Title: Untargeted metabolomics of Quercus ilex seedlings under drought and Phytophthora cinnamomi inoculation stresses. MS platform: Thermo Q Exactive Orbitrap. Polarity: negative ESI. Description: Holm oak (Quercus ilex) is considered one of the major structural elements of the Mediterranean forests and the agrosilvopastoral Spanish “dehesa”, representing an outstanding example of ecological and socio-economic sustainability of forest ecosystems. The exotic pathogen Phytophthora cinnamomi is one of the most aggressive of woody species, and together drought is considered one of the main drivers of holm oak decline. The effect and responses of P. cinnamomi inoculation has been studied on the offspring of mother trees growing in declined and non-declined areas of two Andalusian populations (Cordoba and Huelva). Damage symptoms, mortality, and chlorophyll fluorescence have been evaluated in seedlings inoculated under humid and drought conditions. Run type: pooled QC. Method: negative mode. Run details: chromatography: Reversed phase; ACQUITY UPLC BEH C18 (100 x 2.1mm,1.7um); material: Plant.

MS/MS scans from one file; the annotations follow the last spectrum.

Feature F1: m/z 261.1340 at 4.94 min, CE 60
219.124 / 100% = C10H19O5- (C2H2O lost), 201.114 / 6% = C10H17O4- (C2H4O2 lost), 143.108 / 19% = C8H15O2- (C4H6O4 lost), 141.092 / 7% = C8H13O2- (C4H8O4 lost), 125.097 / 10% = C8H13O- (C4H8O5 lost), 111.081 / 4% = C7H11O- (C5H10O5 lost), 109.066 / 4% = C7H9O- (C5H12O5 lost), 97.066 / 3%, 59.014 / 94% = C2H3O2-, 57.035 / 6% = C3H5O-
Feature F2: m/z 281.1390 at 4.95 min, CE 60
281.139 / 92% = precursor, 267.245 / 12%, 237.150 / 100% = C14H21O3- (CO2 lost), 207.139 / 16% = C13H19O2- (C2H2O3 lost), 201.129 / 21% = C14H17O- (CH4O4 lost), 189.129 / 14% = C13H17O- (C2H4O4 lost), 171.118 / 94% = C13H15- (C2H6O5 lost), 169.102 / 15% = C13H13- (C2H8O5 lost), 145.102 / 16% = C11H13- (C4H8O5 lost), 139.077 / 18% = C8H11O2- (C7H10O3 lost), 137.097 / 19% = C9H13O- (C6H8O4 lost), 123.082 / 90% = C8H11O- (C7H10O4 lost), 121.066 / 44% = C8H9O- (C7H12O4 lost), 109.066 / 14% = C7H9O- (C8H12O4 lost), 87.009 / 53% = C3H3O3- (C12H18O2 lost), 83.050 / 47% = C5H7O- (C10H14O4 lost), 59.014 / 23% = C2H3O2-, 57.035 / 50% = C3H5O-
Feature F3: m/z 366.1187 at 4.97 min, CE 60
366.119 / 11% = precursor, 204.067 / 20% = C11H10NO3- (C6H10O5 lost), 186.056 / 33% = C11H8NO2- (C6H12O6 lost), 158.061 / 12% = C10H8NO-, 142.066 / 100% = C10H8N-, 130.066 / 6% = C9H8N-, 128.050 / 3%, 116.051 / 14% = C8H6N-, 101.025 / 4% = C4H5O3-, 89.024 / 5% = C3H5O3-, 75.009 / 4% = C2H3O3-, 71.014 / 12% = C3H3O2-, 59.014 / 28% = C2H3O2-
Feature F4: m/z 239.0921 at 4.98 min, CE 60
239.092 / 13% = precursor, 179.071 / 62% = C10H11O3- (C2H4O2 lost), 166.064 / 5%, 164.048 / 6%, 162.069 / 9%, 161.061 / 5% = C10H9O2- (C2H6O3 lost), 121.029 / 52% = C7H5O2- (C5H10O3 lost), 93.035 / 9% = C6H5O- (C6H10O4 lost), 78.959 / 4%, 59.014 / 100% = C2H3O2- (C10H12O3 lost)
Feature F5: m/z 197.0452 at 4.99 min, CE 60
197.046 / 55% = precursor, 169.014 / 25% = C7H5O5- (C2H4 lost), 168.007 / 5%, 152.905 / 10%, 140.951 / 4%, 140.011 / 4%, 125.024 / 46% = C6H5O3- (C3H4O2 lost), 124.017 / 100% = C6H4O3-•, 123.009 / 4%, 112.956 / 7%, 111.009 / 3%, 81.034 / 3%, 78.959 / 31%, 78.011 / 24%, 69.034 / 4%
Feature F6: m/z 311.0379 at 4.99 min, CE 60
197.046 / 5%, 124.017 / 4%, 112.986 / 33% = C2F3O2- (C9H10O5 lost), 68.996 / 100% = CF3-
Feature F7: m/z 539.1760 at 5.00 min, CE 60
329.101 / 7%, 289.072 / 13% = C15H13O6-, 235.061 / 9% = C12H11O5-, 195.066 / 10% = C10H11O4-, 181.051 / 17% = C9H9O4-, 169.014 / 29% = C7H5O5-, 150.032 / 8%, 149.060 / 7% = C9H9O2-, 146.037 / 9%, 137.061 / 11% = C8H9O2-, 135.045 / 100% = C8H7O2-, 134.038 / 14% = C8H6O2-•, 125.024 / 26% = C6H5O3-, 121.030 / 10% = C7H5O2-, 109.030 / 10% = C6H5O2-, 107.050 / 26% = C7H7O-, 91.055 / 7% = C7H7-, 59.014 / 10% = C2H3O2-
Feature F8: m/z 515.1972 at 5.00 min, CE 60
297.119 / 30% = C11H21O9-, 279.108 / 29% = C11H19O8-, 201.077 / 11% = C9H13O5-, 177.077 / 6% = C7H13O5-, 161.045 / 5% = C6H9O5-, 159.066 / 4% = C7H11O4-, 139.040 / 7% = C7H7O3-, 135.066 / 14% = C5H11O4-, 119.035 / 8% = C4H7O4-, 113.024 / 10% = C5H5O3-, 103.040 / 4% = C4H7O3-, 101.024 / 22% = C4H5O3-, 89.024 / 15% = C3H5O3-, 85.030 / 20% = C4H5O2-, 83.014 / 8% = C4H3O2-, 73.029 / 25% = C3H5O2-, 71.014 / 32% = C3H3O2-, 59.014 / 100% = C2H3O2-
Feature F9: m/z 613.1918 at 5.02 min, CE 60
451.139 / 69% = C25H23O8- (C6H10O5 lost), 315.087 / 23% = C17H15O6-, 301.072 / 58% = C16H13O6-, 299.091 / 22%, 289.071 / 100% = C15H13O6-, 215.072 / 21% = C13H11O3-, 163.040 / 15% = C9H7O3-, 159.045 / 15% = C10H7O2-, 151.040 / 27% = C8H7O3-, 149.024 / 35% = C8H5O3-, 137.024 / 42% = C7H5O3-, 135.046 / 20% = C8H7O2-, 134.038 / 37% = C8H6O2-•, 123.045 / 41% = C7H7O2-, 121.030 / 17% = C7H5O2-, 109.029 / 65% = C6H5O2-, 108.022 / 15% = C6H4O2-•, 97.029 / 15% = C5H5O2-
Feature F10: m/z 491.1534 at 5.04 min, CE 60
249.061 / 4% = C9H13O8-, 121.029 / 8% = C7H5O2-, 96.970 / 59% = H2O4P-, 78.959 / 100% = O3P-
Feature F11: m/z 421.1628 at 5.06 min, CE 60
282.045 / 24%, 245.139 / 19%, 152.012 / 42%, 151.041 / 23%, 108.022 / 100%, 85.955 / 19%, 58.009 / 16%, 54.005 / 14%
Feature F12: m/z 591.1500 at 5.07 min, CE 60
301.072 / 72% = C16H13O6-, 289.072 / 100% = C15H13O6-, 245.082 / 29% = C14H13O4-, 215.071 / 37% = C13H11O3-, 203.071 / 14% = C12H11O3-, 151.040 / 31% = C8H7O3-, 149.024 / 40% = C8H5O3-, 139.040 / 18% = C7H7O3-, 137.024 / 56% = C7H5O3-, 125.024 / 22% = C6H5O3-, 123.045 / 49% = C7H7O2-, 122.037 / 11% = C7H6O2-•, 121.029 / 13% = C7H5O2-, 109.029 / 76% = C6H5O2-, 97.029 / 13% = C5H5O2-, 95.050 / 11% = C6H7O-, 83.014 / 23% = C4H3O2-, 69.035 / 9% = C4H5O-
Feature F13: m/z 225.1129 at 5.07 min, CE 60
225.113 / 8% = precursor, 97.066 / 5% = C6H9O- (C6H8O3 lost), 89.025 / 3%, 71.014 / 7% = C3H3O2- (C9H14O2 lost), 59.014 / 100% = C2H3O2- (C10H14O2 lost)
Feature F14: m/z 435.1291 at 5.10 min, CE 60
227.072 / 100% = C14H11O3-, 185.061 / 20% = C12H9O2-, 183.082 / 4% = C13H11O-, 159.081 / 4% = C11H11O-, 143.050 / 23% = C10H7O-
Feature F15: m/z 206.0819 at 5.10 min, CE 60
206.082 / 28% = precursor, 164.072 / 100% = C9H10NO2- (C2H2O lost), 147.045 / 46% = C9H7O2- (C2H5NO lost), 91.055 / 46% = C7H7- (C4H5NO3 lost), 78.959 / 3%, 72.009 / 12% = C2H2NO2- (C9H10O lost), 70.030 / 11% = C3H4NO- (C8H8O2 lost), 58.030 / 53% = C2H4NO- (C9H8O2 lost)
Feature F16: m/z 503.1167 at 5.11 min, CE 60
227.072 / 3%, 112.986 / 46% = C2H2NaO4-, 68.996 / 100% = CH2NaO2-
Feature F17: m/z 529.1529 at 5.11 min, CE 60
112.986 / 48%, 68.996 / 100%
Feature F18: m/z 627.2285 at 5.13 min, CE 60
581.219 / 37%, 419.172 / 100% = C22H27O8-, 405.158 / 13%, 404.147 / 29% = C21H24O8-•, 401.162 / 12% = C22H25O7-, 386.140 / 17%, 373.129 / 12% = C20H21O7-, 359.116 / 14%, 358.106 / 20% = C19H18O7-•, 181.051 / 12% = C9H9O4-, 153.056 / 22% = C8H9O3-, 138.032 / 25% = C7H6O3-•, 124.017 / 17% = C6H4O3-•, 123.009 / 24%, 101.024 / 26% = C4H5O3-, 89.024 / 14% = C3H5O3-, 71.014 / 40% = C3H3O2-, 59.014 / 69% = C2H3O2-
Feature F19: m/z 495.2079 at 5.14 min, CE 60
446.929 / 17%, 283.104 / 63% = C10H19O9-, 267.108 / 22% = C10H19O8-, 243.734 / 21%, 199.097 / 20% = C10H15O4-, 183.102 / 100% = C10H15O3-, 150.031 / 19% = C8H6O3-•, 137.025 / 17% = C7H5O3-, 113.025 / 19% = C5H5O3-, 112.986 / 39%, 101.024 / 47% = C4H5O3-, 89.024 / 24% = C3H5O3-, 85.030 / 21% = C4H5O2-, 78.959 / 24%, 71.014 / 41% = C3H3O2-, 68.996 / 39%, 59.014 / 58% = C2H3O2-, 57.034 / 22% = C3H5O-
Feature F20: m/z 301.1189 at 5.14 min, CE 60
283.109 / 28% = C16H15N2O3- (H2O lost), 271.109 / 12% = C15H15N2O3- (CH2O lost), 193.038 / 5%, 162.056 / 8% = C9H8NO2- (C7H9NO2 lost), 161.048 / 100% = C9H7NO2-•, 160.040 / 23% = C9H6NO2- (C7H11NO2 lost), 118.066 / 3%, 117.058 / 5%

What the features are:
F1 (261.1340): Ion C12H21O6-, likely [M-H]- of C12H22O6; structure open.
F2 (281.1390): Ion C15H21O5-, likely [M-H]- of C15H22O5; structure open.
Structure candidates for C15H22O5 [M-H]-, most likely first: CC(C=CC1(O)C2(C)COC1(C)CC(O)C2)=CC(=O)O, p=0.43; CC(C=CC1CC2(CO2)CC(CC(=O)O)O1)=CCCO, p=0.09; none of these, p=0.48
F3 (366.1187): Ion C17H20NO8-, likely [M-H]- of C17H21NO8; structure open.
Structure candidates for C17H21NO8 [M-H]-, most likely first: O=C(O)C(Cc1c[nH]c2ccccc12)OC1OC(CO)C(O)C(O)C1O (in silico), p=0.22; O=C(OC1OC(CO)C(O)C(O)C1O)C(O)Cc1cc2ccccc2[nH]1, p=0.05; none of these, p=0.73
F4 (239.0921): The ion is C12H15O5-.
F5 (197.0452): The ion is C9H9O5-. Likely class: Benzene and substituted derivatives.
F6 (311.0379): C9H10O5, seen as [M+CF3COO]-; assigned to Ethyl gallate, CCOC(=O)c1cc(O)c(O)c(O)c1. This ion alone may not settle the call.
F7 (539.1760): Ion C25H31O13-, likely [M-H]- of C25H32O13; structure open.
F8 (515.1972): The ion is C20H35O15-.
F9 (613.1918): Ion C31H33O13-, likely [M-H]- of C31H34O13; structure open.
F10 (491.1534): Level 4: C17H32O14P-.
F11 (421.1628): No annotation.
F12 (591.1500): The ion is C31H27O12-.
F13 (225.1129): Ion C12H17O4-, likely [M-H]- of C12H18O4; structure open.
Structure candidates for C12H18O4 [M-H]-, most likely first: 12-hydroxyjasmonic acid, O=C(O)CC1CCC(=O)C1CC=CCCO, p=0.42; 4'-hydroxyjasmonic acid, CC(O)C=CCC1C(=O)CCC1CC(=O)O, p=0.06; none of these, p=0.52
F14 (435.1291): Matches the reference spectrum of Piceid. Formula C20H22O8, ion [M+HCOO]-, structure OCC1OC(Oc2cc(O)cc(C=Cc3ccc(O)cc3)c2)C(O)C(O)C1O. Stereochemistry is not determined.
F15 (206.0819): Neutral formula C11H13NO3 ([M-H]-); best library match N-acetylphenylalanine, SMILES CC(O)=NC(Cc1ccccc1)C(=O)O. Stereochemistry is not determined.
F16 (503.1167): The ion is C22H24NaO12-. This ion alone may not settle the call.
F17 (529.1529): Unassigned.
F18 (627.2285): The ion is C29H39O15-.
F19 (495.2079): The ion is C21H35O13-.
F20 (301.1189): Tentative composition C16H17N2O4-.
Structure candidates for C16H18N2O4 [M-H]-, most likely first: Cc1ncc(CO)c(C2NCCc3cc(O)c(O)cc32)c1O, p=0.16; none of these, p=0.84
